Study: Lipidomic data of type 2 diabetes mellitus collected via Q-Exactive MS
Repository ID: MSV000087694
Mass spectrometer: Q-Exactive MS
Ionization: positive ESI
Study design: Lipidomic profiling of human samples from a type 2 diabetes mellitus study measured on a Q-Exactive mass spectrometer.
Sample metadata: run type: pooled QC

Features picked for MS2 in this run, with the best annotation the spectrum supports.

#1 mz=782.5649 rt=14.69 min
184.0732;999
86.0970;264 C5H12N+
146.9816;217 C2H5NaO4P+
782.5732;204 C42H82NNaO8P+ (precursor)
124.9998;94
599.4998;39
185.0767;39
60.0815;34
723.4921;34
71.0737;27
95.0859;25
577.5192;23
81.0704;19
67.0549;16
Interpretation: Ion formula C42H82NNaO8P+; adduct and structure open. Likely class: Glycerophospholipids.

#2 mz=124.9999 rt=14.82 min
124.9999;999 C2H6O4P+ (precursor)
98.9846;726 H4O4P+ loss of C2H2
92.0235;164
84.0815;38
70.0660;23
Interpretation: Ion formula C2H6O4P+; adduct and structure open. May be an in-source fragment.

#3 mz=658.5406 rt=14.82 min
337.2731;999
81.0705;480 C6H9+
67.0549;424 C5H7+
95.0859;392 C7H11+
91.0547;243 C7H7+
93.0703;229 C7H9+
119.0856;228 C9H11+
69.0706;220 C5H9+
623.5031;215
287.2372;193 C20H31O+
79.0547;190 C6H7+
105.0702;180 C8H9+
109.1014;174 C8H13+
133.1011;166 C10H13+
Interpretation: diacylglycerol; DG 18:2_20:4; C41H68O5; [M+NH4]+.
